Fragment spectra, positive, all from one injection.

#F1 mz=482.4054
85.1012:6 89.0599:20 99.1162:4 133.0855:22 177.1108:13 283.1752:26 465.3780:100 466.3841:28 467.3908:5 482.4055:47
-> C25H56NO7+; most likely C25H52O7 as [M+NH4]+. No structure assigned. Likely class: Organooxygen compounds. RT 6.7 min.
Ranked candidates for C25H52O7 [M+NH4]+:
- CCCCCCCCCCCCCOCCOCCOCCOCCOCCOCCO: 0.33
- CC(C)CCCCCCCCCCOCCOCCOCCOCCOCCOCCO: 0.15
- something else: 0.52

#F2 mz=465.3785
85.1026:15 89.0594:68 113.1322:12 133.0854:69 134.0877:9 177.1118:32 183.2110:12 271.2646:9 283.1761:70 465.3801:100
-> Fragments: 283.1761 C12H27O7+, 113.1322 C8H17+. C25H53O7+; most likely C25H52O7 as [M+H]+. No structure assigned. RT 6.7 min.
Ranked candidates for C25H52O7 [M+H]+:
- CCCCCCCCCCCCCOCCOCCOCCOCCOCCOCCO: 0.34
- CC(C)CCCCCCCCCCOCCOCCOCCOCCOCCOCCO: 0.13
- something else: 0.53

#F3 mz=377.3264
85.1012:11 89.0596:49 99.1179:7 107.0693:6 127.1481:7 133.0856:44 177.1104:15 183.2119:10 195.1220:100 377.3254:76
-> C21H45O5+; most likely C21H44O5 as [M+H]+. No structure assigned. Likely class: Organooxygen compounds. RT 6.7 min.
Ranked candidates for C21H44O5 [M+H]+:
- 2-[2-[2-(2-tridecoxyethoxy)ethoxy]ethoxy]ethanol, CCCCCCCCCCCCCOCCOCCOCCOCCO: 0.43
- 2-[2-[2-[2-(11-methyldodecoxy)ethoxy]ethoxy]ethoxy]ethanol, CC(C)CCCCCCCCCCOCCOCCOCCOCCO: 0.05
- something else: 0.52

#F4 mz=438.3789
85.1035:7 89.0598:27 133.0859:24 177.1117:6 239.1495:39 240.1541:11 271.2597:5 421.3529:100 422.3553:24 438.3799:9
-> Main product ions: 421.3529 C23H49O6+, 239.1495 C10H23O6+. C23H52NO6+; most likely C23H48O6 as [M+NH4]+. No structure assigned. Likely class: Organooxygen compounds. RT 6.8 min.
Ranked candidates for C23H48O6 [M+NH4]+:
- 2-[2-[2-[2-(2-tridecoxyethoxy)ethoxy]ethoxy]ethoxy]ethanol, CCCCCCCCCCCCCOCCOCCOCCOCCOCCO: 0.37
- CCCCCCCCCCC(C)COCCOCCOCCOCCOCCO (in silico): 0.03
- something else: 0.60

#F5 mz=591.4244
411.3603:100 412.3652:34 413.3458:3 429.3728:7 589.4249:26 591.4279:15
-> C35H59O7+; most likely C35H58O7 as [M+H]+. No structure assigned. RT 7.2 min.
Ranked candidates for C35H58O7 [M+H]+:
- CCC(CCC(C)C1CCC2C3C(=O)C=C4CC(OC5OC(CO)C(O)C(O)C5O)CCC4(C)C3CCC12C)C(C)C: 0.47
- something else: 0.53

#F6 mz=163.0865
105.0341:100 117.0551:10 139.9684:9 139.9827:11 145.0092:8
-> C9H11N2O+; most likely C9H10N2O as [M+H]+. No structure assigned. Likely class: Benzene and substituted derivatives. RT 11.9 min.
Ranked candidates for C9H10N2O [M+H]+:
- Phenidone, O=C1CCN(c2ccccc2)N1: 0.11
- something else: 0.89

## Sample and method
Sample origin: Homo sapiens
Mass spectrometer: maXis
Preparation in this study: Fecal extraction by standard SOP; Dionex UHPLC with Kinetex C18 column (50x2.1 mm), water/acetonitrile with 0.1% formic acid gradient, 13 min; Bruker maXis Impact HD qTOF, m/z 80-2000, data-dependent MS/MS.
Material: feces
Title: Danone fermentation study
Repository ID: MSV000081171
